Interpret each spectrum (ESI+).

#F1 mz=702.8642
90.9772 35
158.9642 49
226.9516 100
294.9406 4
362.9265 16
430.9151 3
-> Unassigned. Elutes at 8.8 min.

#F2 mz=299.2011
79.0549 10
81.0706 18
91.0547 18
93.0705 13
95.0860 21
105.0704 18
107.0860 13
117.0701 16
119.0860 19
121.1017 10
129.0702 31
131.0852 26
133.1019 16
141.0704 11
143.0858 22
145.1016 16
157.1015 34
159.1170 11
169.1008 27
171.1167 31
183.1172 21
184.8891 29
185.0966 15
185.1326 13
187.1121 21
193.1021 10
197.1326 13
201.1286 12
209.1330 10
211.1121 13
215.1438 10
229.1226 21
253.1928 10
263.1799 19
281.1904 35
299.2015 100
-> Composition C20H27O2+; not identified further. Estimated probability 1.00. Elutes at 7.7 min.
Peaks: 79.0549: C6H7+; 81.0706: C6H9+; 91.0547: C7H7+; 93.0705: C7H9+; 95.0860: C7H11+; 105.0704: C8H9+; 107.0860: C8H11+; 117.0701: C9H9+; 119.0860: C9H11+; 121.1017: C9H13+; 129.0702: C10H9+; 131.0852: C10H11+; 133.1019: C10H13+; 141.0704: C11H9+; 143.0858: C11H11+; 145.1016: C11H13+; 157.1015: C12H13+; 159.1170: C12H15+; 169.1008: C13H13+; 171.1167: C13H15+; 183.1172: C14H15+; 185.0966: C13H13O+; 185.1326: C14H17+; 187.1121: C13H15O+; 197.1326: C15H17+; 201.1286: C14H17O+ (loss of C6H10O); 209.1330: C16H17+ (loss of C4H10O2); 211.1121: C15H15O+ (loss of C5H12O); 215.1438: C15H19O+ (loss of C5H8O); 229.1226: C15H17O2+ (loss of C5H10); 263.1799: C20H23+ (loss of 2 H2O); 281.1904: C20H25O+ (loss of H2O); 299.2015: precursor

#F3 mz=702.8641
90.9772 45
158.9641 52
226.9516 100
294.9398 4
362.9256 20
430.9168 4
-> Unknown. Elutes at 8.9 min.

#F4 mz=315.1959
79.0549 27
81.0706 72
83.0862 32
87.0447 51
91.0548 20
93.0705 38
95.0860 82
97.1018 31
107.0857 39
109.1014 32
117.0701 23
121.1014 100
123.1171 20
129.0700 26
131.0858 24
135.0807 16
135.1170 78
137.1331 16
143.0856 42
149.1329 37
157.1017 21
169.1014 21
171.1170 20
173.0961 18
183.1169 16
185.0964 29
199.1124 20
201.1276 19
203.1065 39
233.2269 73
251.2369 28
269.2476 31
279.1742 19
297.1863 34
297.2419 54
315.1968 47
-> Composition C20H27O3+; not identified further. Estimated probability 0.99. Elutes at 6.8 min.
Peaks: 79.0549: C6H7+; 81.0706: C6H9+; 83.0862: C6H11+; 87.0447: C4H7O2+; 91.0548: C7H7+; 93.0705: C7H9+; 95.0860: C7H11+; 97.1018: C7H13+; 107.0857: C8H11+; 109.1014: C8H13+; 117.0701: C9H9+; 121.1014: C9H13+; 123.1171: C9H15+; 129.0700: C10H9+; 131.0858: C10H11+; 135.0807: C9H11O+; 135.1170: C10H15+; 137.1331: C10H17+; 143.0856: C11H11+; 149.1329: C11H17+; 157.1017: C12H13+; 169.1014: C13H13+; 171.1170: C13H15+; 173.0961: C12H13O+; 183.1169: C14H15+; 185.0964: C13H13O+; 199.1124: C14H15O+; 201.1276: C14H17O+; 203.1065: C13H15O2+; 279.1742: C20H23O+ (loss of 2 H2O); 297.1863: C20H25O2+ (loss of H2O); 315.1968: precursor

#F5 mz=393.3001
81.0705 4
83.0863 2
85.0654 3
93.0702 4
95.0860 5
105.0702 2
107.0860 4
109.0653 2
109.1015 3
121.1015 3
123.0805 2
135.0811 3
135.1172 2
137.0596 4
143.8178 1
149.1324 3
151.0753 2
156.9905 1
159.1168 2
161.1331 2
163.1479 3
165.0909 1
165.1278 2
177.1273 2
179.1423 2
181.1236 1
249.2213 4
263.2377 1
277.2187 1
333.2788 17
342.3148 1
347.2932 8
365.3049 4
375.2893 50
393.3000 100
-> Composition C24H41O4+; not identified further. Estimated probability 0.99. Elutes at 9.0 min.
Peaks: 81.0705: C6H9+; 83.0863: C6H11+; 85.0654: C5H9O+; 93.0702: C7H9+; 95.0860: C7H11+; 105.0702: C8H9+; 107.0860: C8H11+; 109.0653: C7H9O+; 109.1015: C8H13+; 121.1015: C9H13+; 135.0811: C9H11O+; 135.1172: C10H15+; 137.0596: C8H9O2+; 149.1324: C11H17+; 159.1168: C12H15+; 163.1479: C12H19+; 249.2213: C17H29O+; 333.2788: C22H37O2+ (loss of C2H4O2); 365.3049: C23H41O3+ (loss of CO); 375.2893: C24H39O3+ (loss of H2O); 393.3000: precursor

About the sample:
Organism or sample type: Stachytarpheta cayennensis
Acquired on: Q Exactive
This injection: method: C18 reverse phase, positive mode, Q Exactive; extract: methanol-water (4:1); latitude and longitude as deposited: 21.64 N, 158.07 W; material: plant
Dataset: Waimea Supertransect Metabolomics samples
